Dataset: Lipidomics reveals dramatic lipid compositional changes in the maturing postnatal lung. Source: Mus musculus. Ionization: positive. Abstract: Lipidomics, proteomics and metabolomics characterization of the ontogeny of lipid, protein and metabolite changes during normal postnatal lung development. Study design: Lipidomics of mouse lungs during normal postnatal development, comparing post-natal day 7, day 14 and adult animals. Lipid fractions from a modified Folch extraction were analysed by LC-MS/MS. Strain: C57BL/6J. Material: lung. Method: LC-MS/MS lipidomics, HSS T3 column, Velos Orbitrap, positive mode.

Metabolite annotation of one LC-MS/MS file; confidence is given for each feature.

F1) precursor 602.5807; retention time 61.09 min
(95.0849, 27) (C7H11+)
(97.1005, 15) (C7H13+)
(107.0854, 4)
(109.1005, 23) (C8H13+)
(111.1162, 5) (C8H15+)
(121.1003, 14) (C9H13+)
(123.1162, 8) (C9H15+)
(135.1157, 17) (C10H15+)
(149.1313, 9) (C11H17+)
(151.1467, 5) (C11H19+)
(236.2352, 24) (C16H30N+)
(247.2403, 10) (C18H31+)
(252.2660, 10) (C17H34N+)
(254.2459, 4) (C16H32NO+)
(264.2663, 100) (C18H34N+)
(265.2506, 25) (C18H33O+)
(282.2767, 19) (C18H36NO+)
(291.2648, 5)
Lipid: Cer 18:1;O2/22:1 (C40H77NO3, [M+H-H2O]+). Double-bond positions are not determined.

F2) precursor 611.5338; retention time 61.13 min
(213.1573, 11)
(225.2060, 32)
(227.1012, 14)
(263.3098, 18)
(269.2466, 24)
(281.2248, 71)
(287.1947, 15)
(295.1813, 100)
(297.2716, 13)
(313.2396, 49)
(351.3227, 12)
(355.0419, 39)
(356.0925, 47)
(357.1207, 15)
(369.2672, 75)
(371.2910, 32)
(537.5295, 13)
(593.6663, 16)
Unassigned.

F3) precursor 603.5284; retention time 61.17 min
(93.0693, 19) (C7H9+)
(95.0850, 100) (C7H11+)
(96.0882, 19)
(97.1006, 48) (C7H13+)
(107.0848, 18) (C8H11+)
(109.1005, 66) (C8H13+)
(110.1037, 12)
(111.1162, 18) (C8H15+)
(121.1003, 55) (C9H13+)
(122.1040, 13)
(123.1159, 29) (C9H15+)
(135.1158, 48) (C10H15+)
(136.1192, 13)
(149.1315, 22) (C11H17+)
(247.2403, 14) (C18H31+)
(248.2433, 12)
(265.2509, 26) (C18H33O+)
(266.2539, 15)
Ion C39H71O4+, likely [M+H-H2O]+ of C39H72O5; structure open. Likely class: Glycerolipids. Confidence 0.92.

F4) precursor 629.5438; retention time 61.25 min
(95.0850, 9) (C7H11+)
(121.1002, 9) (C9H13+)
(131.0847, 11) (C10H11+)
(145.1001, 9) (C11H13+)
(159.1156, 10) (C12H15+)
(173.1314, 9) (C13H17+)
(175.1467, 9) (C13H19+)
(187.1465, 10) (C14H19+)
(189.1621, 9) (C14H21+)
(201.1623, 25) (C15H21+)
(203.1780, 12) (C15H23+)
(215.1778, 21) (C16H23+)
(269.2245, 11) (C20H29+)
(287.2352, 18) (C20H31O+)
(295.2401, 25) (C22H31+)
(313.2505, 100) (C22H33O+)
(387.2867, 27) (C25H39O3+)
(629.5456, 71) (C41H73O4+ precursor)
The ion is C41H73O4+. Likely class: Glycerolipids. Confidence 1.00.

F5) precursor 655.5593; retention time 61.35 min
(95.0850, 15) (C7H11+)
(97.1006, 17) (C7H13+)
(109.1004, 10) (C8H13+)
(111.1161, 10) (C8H15+)
(121.1002, 11) (C9H13+)
(131.0846, 10) (C10H11+)
(145.1001, 11) (C11H13+)
(147.1154, 9) (C11H15+)
(159.1157, 12) (C12H15+)
(173.1312, 9) (C13H17+)
(187.1466, 11) (C14H19+)
(201.1620, 24) (C15H21+)
(215.1777, 22) (C16H23+)
(295.2401, 21) (C22H31+)
(313.2503, 100) (C22H33O+)
(331.2606, 11) (C22H35O2+)
(387.2868, 26) (C25H39O3+)
(655.5598, 77) (C43H75O4+ precursor)
The ion is C43H75O4+. Likely class: Glycerolipids. Confidence 0.93.

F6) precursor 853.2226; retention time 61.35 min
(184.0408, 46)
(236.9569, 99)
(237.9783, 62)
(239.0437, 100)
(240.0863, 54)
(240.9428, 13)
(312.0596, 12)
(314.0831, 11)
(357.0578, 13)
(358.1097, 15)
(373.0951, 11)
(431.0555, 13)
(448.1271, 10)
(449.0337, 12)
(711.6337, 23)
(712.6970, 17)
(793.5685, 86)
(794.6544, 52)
Not annotated.

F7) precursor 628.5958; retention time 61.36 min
(250.2511, 7) (C17H32N+)
(252.2667, 10) (C17H34N+)
(262.2509, 63) (C18H32N+)
(264.2665, 100) (C18H34N+)
(280.2616, 13) (C18H34NO+)
(282.2769, 21) (C18H36NO+)
(598.5886, 2)
(610.5860, 6) (C42H76NO+)
(628.5972, 10) (C42H78NO2+ precursor)
ceramide; Cer 42:3;O2; C42H79NO3; [M+H-H2O]+. Only the total of carbons and double bonds is known.

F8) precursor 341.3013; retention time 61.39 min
(95.0850, 15) (C7H11+)
(97.1006, 8) (C7H13+)
(103.0747, 2) (C5H11O2+)
(109.1005, 11) (C8H13+)
(111.1162, 4) (C8H15+)
(117.0902, 1) (C6H13O2+)
(121.1000, 1) (C9H13+)
(123.1161, 6) (C9H15+)
(125.1312, 1) (C9H17+)
(131.1062, 1) (C7H15O2+)
(135.1155, 1) (C10H15+)
(137.1315, 3) (C10H17+)
(149.1314, 1) (C11H17+)
(151.1467, 1) (C11H19+)
(267.2664, 2) (C18H35O+)
(285.2768, 10) (C18H37O2+)
(324.9861, 1)
(341.3028, 100) (C21H41O3+ precursor)
The ion is C21H41O3+. Likely class: Glycerolipids. May be an in-source fragment. Confidence 1.00.

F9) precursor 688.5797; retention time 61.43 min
(95.0849, 18) (C7H11+)
(105.0691, 8) (C8H9+)
(107.0846, 9) (C8H11+)
(109.1002, 18) (C8H13+)
(119.0840, 11) (C9H11+)
(121.0998, 15) (C9H13+)
(123.1148, 9)
(133.1001, 11) (C10H13+)
(145.1002, 12) (C11H13+)
(173.1300, 11)
(201.1619, 16) (C15H21+)
(215.1778, 12) (C16H23+)
(313.2499, 40) (C22H33O+)
(341.3021, 100) (C21H41O3+)
(367.3156, 12)
(387.2867, 46) (C25H39O3+)
(435.3673, 8)
(671.5510, 8)
Ion C43H78NO5+, likely [M+NH4]+ of C43H74O5; structure open. Likely class: Glycerolipids. Confidence 0.94.

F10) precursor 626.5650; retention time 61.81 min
(95.0851, 15) (C7H11+)
(109.1006, 27) (C8H13+)
(194.9118, 16)
(217.7716, 13)
(227.1651, 12) (C16H21N+•)
(228.8154, 13)
(262.2515, 38) (C18H32N+)
(264.2661, 100) (C18H34N+)
(278.2472, 14) (C18H32NO+)
(313.2729, 37) (C19H37O3+)
(327.2870, 38) (C20H39O3+)
(353.3050, 41)
(360.7067, 15)
(407.7883, 12)
(454.6821, 14)
(481.5313, 17) (C33H69O+)
(492.8691, 15)
(600.7197, 13)
The ion is C38H76NO5+. Confidence 1.00.

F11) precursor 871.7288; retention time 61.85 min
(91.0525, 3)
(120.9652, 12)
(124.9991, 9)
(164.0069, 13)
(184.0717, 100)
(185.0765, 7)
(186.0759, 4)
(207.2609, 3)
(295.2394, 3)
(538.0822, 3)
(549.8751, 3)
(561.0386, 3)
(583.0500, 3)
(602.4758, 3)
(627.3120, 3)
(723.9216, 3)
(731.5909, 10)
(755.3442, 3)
Unassigned.

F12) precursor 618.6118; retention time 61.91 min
(252.2667, 13) (C17H34N+)
(264.2665, 100) (C18H34N+)
(282.2769, 20) (C18H36NO+)
(354.3706, 2)
Lipid: Cer 18:1;O2/23:0 (C41H81NO3, [M+H-H2O]+).

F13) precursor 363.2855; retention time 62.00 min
(91.0537, 19) (C7H7+)
(93.0693, 47) (C7H9+)
(95.0850, 100) (C7H11+)
(105.0693, 19) (C8H9+)
(107.0849, 39) (C8H11+)
(109.1005, 54) (C8H13+)
(119.0849, 21) (C9H11+)
(121.1004, 57) (C9H13+)
(123.1161, 22) (C9H15+)
(131.0846, 25) (C10H11+)
(133.1004, 21) (C10H13+)
(135.1158, 33) (C10H15+)
(145.1002, 18) (C11H13+)
(149.1315, 24) (C11H17+)
(163.1469, 18) (C12H19+)
(271.2401, 20) (C20H31+)
(289.2507, 36) (C20H33O+)
(363.2867, 94) (C23H39O3+ precursor)
The ion is C23H39O3+. Likely class: Glycerolipids. Confidence 1.00.

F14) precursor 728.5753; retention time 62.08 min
(91.0536, 13) (C7H7+)
(93.0694, 9) (C7H9+)
(95.0849, 23) (C7H11+)
(105.0693, 10) (C8H9+)
(107.0848, 8) (C8H11+)
(109.1005, 15) (C8H13+)
(119.0848, 13) (C9H11+)
(121.1002, 8) (C9H13+)
(131.0845, 14) (C10H11+)
(133.1001, 9) (C10H13+)
(145.1002, 10) (C11H13+)
(146.9806, 16)
(171.1154, 9) (C13H15+)
(184.0718, 24) (C9H12O4+•)
(239.2350, 13) (C16H31O+)
(383.3126, 100) (C23H43O4+)
(455.3121, 24) (C29H43O4+)
(623.4987, 13) (C41H67O4+)
Ion formula probably C45H78NO6+.

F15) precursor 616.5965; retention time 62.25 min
(238.2513, 6) (C16H32N+)
(250.2513, 57) (C17H32N+)
(252.2668, 12) (C17H34N+)
(264.2667, 100) (C18H34N+)
(268.2617, 10) (C17H34NO+)
(282.2771, 17) (C18H36NO+)
Level 3: Cer 41:2;O2 | C41H79NO3 | [M+H-H2O]+.

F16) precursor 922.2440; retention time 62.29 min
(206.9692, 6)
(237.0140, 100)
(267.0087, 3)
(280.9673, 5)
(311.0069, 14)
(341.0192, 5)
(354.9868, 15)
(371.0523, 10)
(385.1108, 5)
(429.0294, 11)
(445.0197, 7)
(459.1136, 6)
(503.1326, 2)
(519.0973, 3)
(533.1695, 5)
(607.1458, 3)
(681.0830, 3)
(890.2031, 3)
Unknown.

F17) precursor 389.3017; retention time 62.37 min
(91.0537, 23) (C7H7+)
(93.0694, 35) (C7H9+)
(95.0850, 35) (C7H11+)
(105.0692, 24) (C8H9+)
(107.0849, 24) (C8H11+)
(109.1006, 16) (C8H13+)
(117.0691, 6) (C9H9+)
(119.0848, 23) (C9H11+)
(121.1004, 29) (C9H13+)
(131.0846, 12) (C10H11+)
(133.1003, 20) (C10H13+)
(135.1159, 18) (C10H15+)
(145.1002, 8) (C11H13+)
(147.1159, 11) (C11H15+)
(149.1314, 7) (C11H17+)
(161.1316, 7) (C12H17+)
(203.1780, 7) (C15H23+)
(389.3022, 100) (C25H41O3+ precursor)
The ion is C25H41O3+. Confidence 1.00.

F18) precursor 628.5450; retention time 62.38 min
(95.0850, 11) (C7H11+)
(97.1006, 5) (C7H13+)
(109.1005, 10) (C8H13+)
(123.1159, 6) (C9H15+)
(137.1317, 4)
(211.2041, 6) (C14H27O+)
(239.2351, 11) (C16H31O+)
(250.2509, 3)
(262.2509, 31) (C18H32N+)
(264.2665, 19) (C18H34N+)
(280.2619, 4) (C18H34NO+)
(282.2769, 4) (C18H36NO+)
(327.2500, 4)
(355.2816, 100) (C21H39O4+)
(383.3127, 41) (C23H43O4+)
(411.3439, 5) (C25H47O4+)
(523.4681, 26) (C33H63O4+)
(551.4984, 10) (C35H67O4+)
The ion is C37H74NO6+. Likely class: Glycerolipids. Confidence 1.00.

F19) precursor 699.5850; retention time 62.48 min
(93.0693, 18) (C7H9+)
(95.0850, 39) (C7H11+)
(97.1006, 17) (C7H13+)
(105.0692, 15) (C8H9+)
(107.0849, 17) (C8H11+)
(109.1005, 31) (C8H13+)
(119.0848, 18) (C9H11+)
(121.1003, 35) (C9H13+)
(123.1162, 12) (C9H15+)
(131.0847, 13) (C10H11+)
(133.1002, 19) (C10H13+)
(135.1158, 26) (C10H15+)
(145.1000, 14) (C11H13+)
(149.1314, 11) (C11H17+)
(217.1936, 12) (C16H25+)
(339.2868, 30) (C21H39O3+)
(343.2971, 100) (C24H39O+)
(699.5874, 21) (C45H79O5+ precursor)
Ion C45H79O5+, likely [M+H]+ of C45H78O5; structure open. Likely class: Glycerolipids. Confidence 0.99.

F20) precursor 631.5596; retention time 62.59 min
(95.0849, 7) (C7H11+)
(119.0848, 7) (C9H11+)
(121.1004, 11) (C9H13+)
(133.1003, 10) (C10H13+)
(135.1158, 7) (C10H15+)
(189.1623, 9) (C14H21+)
(203.1778, 33) (C15H23+)
(205.1935, 6) (C15H25+)
(215.1777, 6) (C16H23+)
(217.1934, 26) (C16H25+)
(231.2090, 8) (C17H27+)
(287.2712, 7) (C21H35+)
(297.2556, 28) (C22H33+)
(315.2658, 100) (C22H35O+)
(333.2760, 11) (C22H37O2+)
(389.3021, 29) (C25H41O3+)
(391.3176, 7) (C25H43O3+)
(631.5566, 16) (C41H75O4+ precursor)
The ion is C41H75O4+. Likely class: Glycerolipids. Confidence 0.93.

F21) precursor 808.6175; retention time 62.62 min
(91.0537, 7) (C7H7+)
(93.0693, 11) (C7H9+)
(95.0850, 15) (C7H11+)
(105.0693, 6) (C8H9+)
(107.0849, 8) (C8H11+)
(109.1005, 7) (C8H13+)
(119.0848, 6) (C9H11+)
(121.1004, 11) (C9H13+)
(124.9990, 6) (C2H6O4P+)
(133.1003, 6) (C10H13+)
(135.1159, 6) (C10H15+)
(184.0720, 100) (C5H15NO4P+)
(294.3136, 18) (C20H40N+)
(322.3447, 8) (C22H44N+)
(389.3020, 12) (C25H41O3+)
(392.2892, 8) (C20H43NO4P+)
(417.3334, 32) (C27H45O3+)
(420.3204, 4)
The ion is C47H87NO7P+. Likely class: Glycerophospholipids. Confidence 0.97.

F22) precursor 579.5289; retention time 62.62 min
(95.0849, 72) (C7H11+)
(97.1006, 27) (C7H13+)
(109.1004, 54) (C8H13+)
(111.1161, 14) (C8H15+)
(123.1160, 29) (C9H15+)
(125.1316, 4) (C9H17+)
(137.1314, 16) (C10H17+)
(151.1469, 5) (C11H19+)
(165.1625, 3) (C12H21+)
(179.1777, 2)
(221.2248, 3) (C16H29+)
(239.2349, 17) (C16H31O+)
(249.2554, 2)
(267.2661, 9) (C18H35O+)
(579.5303, 100) (C37H71O4+ precursor)
The ion is C37H71O4+. Likely class: Glycerolipids. Confidence 1.00.

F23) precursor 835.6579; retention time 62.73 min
(146.9808, 11) (C2H5NaO4P+)
(184.0720, 7)
(612.6038, 3)
(630.6146, 2)
(652.5966, 100)
(776.5876, 34) (C44H84NNaO6P+)
(835.6699, 5) (C47H93N2NaO6P+ precursor)
[M+Na]+ of SM 42:2;O2, C47H93N2O6P. Confidence 0.94.

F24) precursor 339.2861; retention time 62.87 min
(93.0693, 3) (C7H9+)
(95.0850, 13) (C7H11+)
(97.0643, 2) (C6H9O+)
(97.1006, 10) (C7H13+)
(107.0849, 4) (C8H11+)
(109.1006, 10) (C8H13+)
(111.0798, 2) (C7H11O+)
(111.1162, 4) (C8H15+)
(121.1004, 10) (C9H13+)
(123.1161, 4) (C9H15+)
(125.0953, 2) (C8H13O+)
(135.1159, 11) (C10H15+)
(139.1109, 3) (C9H15O+)
(149.1314, 6) (C11H17+)
(163.1469, 3) (C12H19+)
(247.2403, 5) (C18H31+)
(265.2506, 6) (C18H33O+)
(339.2870, 100) (C21H39O3+ precursor)
The ion is C21H39O3+. Confidence 1.00.

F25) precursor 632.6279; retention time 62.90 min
(252.2667, 14) (C17H34N+)
(253.2701, 8)
(264.2665, 100) (C18H34N+)
(265.2701, 69)
(282.2770, 23) (C18H36NO+)
(283.2804, 17)
(615.6226, 4)
(632.6292, 6) (C42H82NO2+ precursor)
Level 3: Cer 18:1;O2/24:0 | C42H83NO3 | [M+H-H2O]+.

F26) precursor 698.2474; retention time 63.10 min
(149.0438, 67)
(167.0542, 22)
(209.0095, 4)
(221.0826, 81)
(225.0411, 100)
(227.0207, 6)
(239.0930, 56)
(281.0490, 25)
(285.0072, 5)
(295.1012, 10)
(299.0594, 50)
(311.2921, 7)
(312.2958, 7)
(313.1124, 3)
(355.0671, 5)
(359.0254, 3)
Unassigned.

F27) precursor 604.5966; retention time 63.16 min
(252.2667, 11) (C17H34N+)
(264.2666, 100) (C18H34N+)
(282.2769, 19) (C18H36NO+)
(340.3548, 2)
(586.5875, 3)
(604.5976, 5) (C40H78NO2+ precursor)
[M+H-H2O]+ of Cer 18:1;O2/22:0, C40H79NO3 (rule-based lipid annotation).

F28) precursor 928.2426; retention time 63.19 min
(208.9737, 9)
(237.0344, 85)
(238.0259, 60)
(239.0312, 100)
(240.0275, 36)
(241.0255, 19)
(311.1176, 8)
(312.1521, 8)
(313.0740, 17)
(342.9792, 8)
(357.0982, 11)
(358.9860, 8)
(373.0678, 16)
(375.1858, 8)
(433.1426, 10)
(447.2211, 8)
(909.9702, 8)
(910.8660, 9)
Unknown.

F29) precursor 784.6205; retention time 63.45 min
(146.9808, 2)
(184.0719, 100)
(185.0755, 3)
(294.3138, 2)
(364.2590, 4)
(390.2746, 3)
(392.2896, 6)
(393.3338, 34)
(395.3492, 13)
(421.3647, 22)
Not annotated.
